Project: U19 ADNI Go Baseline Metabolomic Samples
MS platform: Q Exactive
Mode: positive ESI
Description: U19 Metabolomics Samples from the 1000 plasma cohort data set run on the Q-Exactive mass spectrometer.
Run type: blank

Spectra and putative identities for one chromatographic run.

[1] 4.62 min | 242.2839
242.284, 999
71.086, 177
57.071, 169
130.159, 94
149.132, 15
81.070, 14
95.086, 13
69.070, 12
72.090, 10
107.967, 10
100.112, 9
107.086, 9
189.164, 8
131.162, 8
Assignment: The ion is C16H36N+. Class: Organonitrogen compounds.

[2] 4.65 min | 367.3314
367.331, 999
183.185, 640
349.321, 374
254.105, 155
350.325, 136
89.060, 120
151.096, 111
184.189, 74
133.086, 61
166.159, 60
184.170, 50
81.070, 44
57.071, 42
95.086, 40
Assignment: Ion formula probably C22H43N2O2+.

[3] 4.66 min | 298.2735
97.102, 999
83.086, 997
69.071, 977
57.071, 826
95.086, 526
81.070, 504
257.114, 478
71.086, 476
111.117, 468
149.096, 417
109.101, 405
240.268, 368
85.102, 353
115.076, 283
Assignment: Peaks explained: 97.102 C7H13+, 83.086 C6H11+. The ion is C18H36NO2+.

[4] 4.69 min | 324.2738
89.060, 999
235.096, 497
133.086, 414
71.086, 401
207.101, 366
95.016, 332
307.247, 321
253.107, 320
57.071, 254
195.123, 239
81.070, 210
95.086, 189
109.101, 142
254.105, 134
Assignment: Assigned ions: 307.247 C16H35O5+, 195.123 C8H19O5+, 133.086 C6H13O3+, 89.060 C4H9O2+, 71.086 C5H11+, 57.071 C4H9+. C16H38NO5+; most likely C16H34O5 as [M+NH4]+. No structure assigned.
Ranked candidates for C16H34O5 [M+NH4]+: 0.42 CCCCCCCCOCCOCCOCCOCCO | 0.03 2-[2-[2-[2-(3-methylheptoxy)ethoxy]ethoxy]ethoxy]ethanol, CCCCC(C)CCOCCOCCOCCOCCO | 0.55 something else

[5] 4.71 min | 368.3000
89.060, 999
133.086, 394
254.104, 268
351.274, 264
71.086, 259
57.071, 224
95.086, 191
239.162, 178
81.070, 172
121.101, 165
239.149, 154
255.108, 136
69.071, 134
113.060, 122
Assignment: C18H42NO6+; most likely C18H38O6 as [M+NH4]+. No structure assigned.
Ranked candidates for C18H38O6 [M+NH4]+: 0.41 3,6,9,12,15-Pentaoxatricosan-1-ol, CCCCCCCCOCCOCCOCCOCCOCCO | 0.59 something else

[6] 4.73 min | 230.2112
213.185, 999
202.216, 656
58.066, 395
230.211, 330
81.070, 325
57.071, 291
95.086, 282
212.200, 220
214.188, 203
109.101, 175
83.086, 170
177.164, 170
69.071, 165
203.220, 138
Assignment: The ion is C13H28NO2+.

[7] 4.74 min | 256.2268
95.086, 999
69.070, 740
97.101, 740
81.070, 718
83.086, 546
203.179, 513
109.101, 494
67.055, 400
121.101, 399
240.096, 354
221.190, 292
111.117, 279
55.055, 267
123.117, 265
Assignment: The ion is C15H30NO2+.

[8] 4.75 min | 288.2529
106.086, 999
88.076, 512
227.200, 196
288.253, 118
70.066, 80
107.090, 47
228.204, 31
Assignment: Fragments: 227.200 C14H27O2+, 106.086 C4H12NO2+, 88.076 C4H10NO+, 70.066 C4H8N+. Level 2: Lauryl diethanolamide | C16H33NO3 | [M+H]+ | C(CC)CCCCCCCCC(=O)N(CCO)CCO Branching and double-bond position are not determined by this spectrum.

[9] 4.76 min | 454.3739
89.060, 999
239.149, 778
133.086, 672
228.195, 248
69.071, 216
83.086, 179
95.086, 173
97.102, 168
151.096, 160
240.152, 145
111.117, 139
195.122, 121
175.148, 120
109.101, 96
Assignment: Fragment formulas: 239.149 C10H23O6+, 133.086 C6H13O3+, 89.060 C4H9O2+. The ion is C23H52NO7+.

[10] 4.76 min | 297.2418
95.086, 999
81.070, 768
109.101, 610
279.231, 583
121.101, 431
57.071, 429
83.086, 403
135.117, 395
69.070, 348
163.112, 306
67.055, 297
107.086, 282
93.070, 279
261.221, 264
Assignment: Main product ions: 279.231 C18H31O2+, 121.101 C9H13+, 109.101 C8H13+, 95.086 C7H11+, 81.070 C6H9+, 57.071 C4H9+. The ion is C18H33O3+.

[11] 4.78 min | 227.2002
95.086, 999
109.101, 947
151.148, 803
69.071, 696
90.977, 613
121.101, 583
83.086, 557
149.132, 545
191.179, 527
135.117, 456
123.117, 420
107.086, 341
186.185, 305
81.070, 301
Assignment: Peaks explained: 151.148 C11H19+, 121.101 C9H13+, 109.101 C8H13+, 95.086 C7H11+, 83.086 C6H11+, 69.071 C5H9+. The ion is C14H27O2+. May be an in-source fragment of 8.

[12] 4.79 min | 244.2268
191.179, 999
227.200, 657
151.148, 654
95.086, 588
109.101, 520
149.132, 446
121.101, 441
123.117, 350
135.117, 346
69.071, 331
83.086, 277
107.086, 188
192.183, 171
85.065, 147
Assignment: The ion is C14H30NO2+.

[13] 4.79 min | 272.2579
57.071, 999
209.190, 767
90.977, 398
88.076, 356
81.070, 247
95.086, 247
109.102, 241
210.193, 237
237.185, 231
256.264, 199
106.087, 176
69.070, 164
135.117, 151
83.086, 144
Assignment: The ion is C16H34NO2+.

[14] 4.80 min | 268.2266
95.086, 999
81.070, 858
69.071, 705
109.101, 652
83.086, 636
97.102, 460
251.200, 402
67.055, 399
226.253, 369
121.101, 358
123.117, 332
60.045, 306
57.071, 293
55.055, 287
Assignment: The ion is C16H30NO2+.

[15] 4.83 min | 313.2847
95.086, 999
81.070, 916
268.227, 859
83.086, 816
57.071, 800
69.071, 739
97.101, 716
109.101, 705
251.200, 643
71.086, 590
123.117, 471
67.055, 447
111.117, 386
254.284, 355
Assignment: The ion is C18H37N2O2+. Another ion of the same compound would help confirm this.

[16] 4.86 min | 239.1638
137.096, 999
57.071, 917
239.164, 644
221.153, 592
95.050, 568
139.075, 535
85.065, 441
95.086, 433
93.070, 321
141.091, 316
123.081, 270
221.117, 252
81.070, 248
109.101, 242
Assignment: C14H23O3+; most likely C14H22O3 as [M+H]+. No structure assigned.

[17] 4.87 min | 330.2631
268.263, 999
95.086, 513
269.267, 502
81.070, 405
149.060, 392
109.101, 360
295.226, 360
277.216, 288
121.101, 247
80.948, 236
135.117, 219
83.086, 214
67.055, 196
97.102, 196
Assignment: Assigned ions: 277.216 C18H29O2+, 268.263 C17H34NO+, 149.060 C9H9O2+, 109.101 C8H13+, 95.086 C7H11+, 81.070 C6H9+. The ion is C18H36NO4+.

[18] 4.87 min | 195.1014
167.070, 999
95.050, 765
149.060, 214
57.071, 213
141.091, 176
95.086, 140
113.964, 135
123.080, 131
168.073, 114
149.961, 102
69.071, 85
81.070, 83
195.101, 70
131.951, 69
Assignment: Main product ions: 167.070 C9H11O3+, 95.050 C6H7O+. C11H15O3+; most likely C11H14O3 as [M+H]+. No structure assigned.
Ranked candidates for C11H14O3 [M+H]+: 0.07 Ethyl 4-ethoxybenzoate, CCOC(=O)c1ccc(OCC)cc1 | 0.06 Butyl paraben, CCCCOC(=O)c1ccc(O)cc1 | 0.87 something else

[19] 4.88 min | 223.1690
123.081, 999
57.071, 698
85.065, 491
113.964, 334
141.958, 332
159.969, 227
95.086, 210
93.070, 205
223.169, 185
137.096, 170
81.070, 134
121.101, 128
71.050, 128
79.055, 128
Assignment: Peaks explained: 137.096 C9H13O+, 123.081 C8H11O+, 95.086 C7H11+, 93.070 C7H9+, 85.065 C5H9O+, 57.071 C4H9+. The ion is C14H23O2+.

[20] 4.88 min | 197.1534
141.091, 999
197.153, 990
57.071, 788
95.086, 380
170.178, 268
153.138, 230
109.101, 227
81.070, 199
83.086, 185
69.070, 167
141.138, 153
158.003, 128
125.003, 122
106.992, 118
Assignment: The ion is C12H21O2+.

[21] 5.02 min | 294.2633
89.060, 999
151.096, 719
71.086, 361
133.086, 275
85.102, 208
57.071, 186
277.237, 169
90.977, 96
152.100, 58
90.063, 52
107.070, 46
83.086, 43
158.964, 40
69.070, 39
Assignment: Fragment formulas: 151.096 C6H15O4+, 85.102 C6H13+, 71.086 C5H11+, 57.071 C4H9+. C15H36NO4+; most likely C15H32O4 as [M+NH4]+. No structure assigned.
Ranked candidates for C15H32O4 [M+NH4]+: 0.49 2-[2-(2-nonoxyethoxy)ethoxy]ethanol, CCCCCCCCCOCCOCCOCCO | 0.04 2-[2-[2-(7-methyloctoxy)ethoxy]ethoxy]ethanol, CC(C)CCCCCCOCCOCCOCCO | 0.04 2-[2-[2-(6-methyloctoxy)ethoxy]ethoxy]ethanol, CCC(C)CCCCCOCCOCCOCCO | 0.43 something else

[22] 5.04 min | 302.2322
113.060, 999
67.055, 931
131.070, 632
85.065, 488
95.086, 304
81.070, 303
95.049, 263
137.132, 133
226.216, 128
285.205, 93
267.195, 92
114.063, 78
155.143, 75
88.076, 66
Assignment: The ion is C16H32NO4+.

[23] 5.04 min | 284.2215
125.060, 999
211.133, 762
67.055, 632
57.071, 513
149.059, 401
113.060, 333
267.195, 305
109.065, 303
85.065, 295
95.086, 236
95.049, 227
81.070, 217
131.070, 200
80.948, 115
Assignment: Fragments: 211.133 C12H19O3+, 125.060 C7H9O2+, 67.055 C5H7+. C16H30NO3+; most likely C16H26O3 as [M+NH4]+. No structure assigned.

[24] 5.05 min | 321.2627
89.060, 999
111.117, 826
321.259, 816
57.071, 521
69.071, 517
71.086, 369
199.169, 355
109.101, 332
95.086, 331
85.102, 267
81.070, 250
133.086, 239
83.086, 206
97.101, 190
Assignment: The ion is C17H37O5+. Another ion of the same compound would help confirm this.

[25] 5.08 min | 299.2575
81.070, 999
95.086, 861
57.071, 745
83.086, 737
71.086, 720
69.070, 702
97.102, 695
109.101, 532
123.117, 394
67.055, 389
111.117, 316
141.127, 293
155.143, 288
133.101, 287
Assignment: The ion is C18H35O3+.

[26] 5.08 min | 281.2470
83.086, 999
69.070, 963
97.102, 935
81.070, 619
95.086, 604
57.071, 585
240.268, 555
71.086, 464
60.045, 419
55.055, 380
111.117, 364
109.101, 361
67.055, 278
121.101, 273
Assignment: The ion is C18H33O2+.

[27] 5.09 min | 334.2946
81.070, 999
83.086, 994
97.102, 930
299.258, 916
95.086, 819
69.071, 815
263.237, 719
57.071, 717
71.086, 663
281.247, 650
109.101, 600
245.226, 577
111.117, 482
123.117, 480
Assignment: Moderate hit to 9,10-Dihydroxystearic acid, CCCCCCCCC(O)C(O)CCCCCCCC(=O)O; C18H36O4 as [M+NH4]+. The formula is firmer than the structure. Chain isomers are possible.

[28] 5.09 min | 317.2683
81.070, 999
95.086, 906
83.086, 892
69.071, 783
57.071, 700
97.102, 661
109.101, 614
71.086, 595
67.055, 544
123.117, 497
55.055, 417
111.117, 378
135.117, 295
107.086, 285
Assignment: Level 3: C18H36O4 | [M+H]+ | 9,10-Dihydroxystearic acid or isomer | CCCCCCCCC(O)C(O)CCCCCCCC(=O)O Lipid shorthand: FA 18:0;O2. Chain isomers are possible.

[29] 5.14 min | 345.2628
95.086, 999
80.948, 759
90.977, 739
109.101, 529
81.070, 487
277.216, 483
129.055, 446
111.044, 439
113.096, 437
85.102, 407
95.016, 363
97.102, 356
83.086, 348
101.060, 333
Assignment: Main product ions: 277.216 C18H29O2+, 129.055 C6H9O3+, 111.044 C6H7O2+, 109.101 C8H13+, 95.086 C7H11+, 81.070 C6H9+. C19H37O5+; most likely C19H36O5 as [M+H]+. No structure assigned.

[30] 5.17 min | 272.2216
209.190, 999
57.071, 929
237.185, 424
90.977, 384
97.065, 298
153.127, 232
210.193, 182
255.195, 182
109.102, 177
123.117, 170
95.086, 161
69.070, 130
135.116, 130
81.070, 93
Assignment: C15H30NO3+; most likely C15H26O3 as [M+NH4]+. No structure assigned.

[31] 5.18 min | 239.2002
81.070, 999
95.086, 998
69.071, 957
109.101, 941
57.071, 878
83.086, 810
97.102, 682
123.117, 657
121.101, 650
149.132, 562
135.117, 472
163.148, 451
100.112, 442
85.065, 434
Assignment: The ion is C15H27O2+.

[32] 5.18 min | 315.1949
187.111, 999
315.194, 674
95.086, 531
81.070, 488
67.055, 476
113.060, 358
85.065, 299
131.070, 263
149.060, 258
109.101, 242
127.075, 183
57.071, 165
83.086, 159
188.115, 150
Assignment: Assigned ions: 187.111 C13H15O+, 95.086 C7H11+, 81.070 C6H9+. The ion is C20H27O3+.

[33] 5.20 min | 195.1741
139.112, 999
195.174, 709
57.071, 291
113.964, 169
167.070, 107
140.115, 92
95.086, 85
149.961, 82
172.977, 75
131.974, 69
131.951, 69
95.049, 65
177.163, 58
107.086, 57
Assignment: Fragments: 139.112 C9H15O+, 95.086 C7H11+, 95.049 C6H7O+, 57.071 C4H9+. C13H23O+; most likely C13H22O as [M+H]+. No structure assigned.
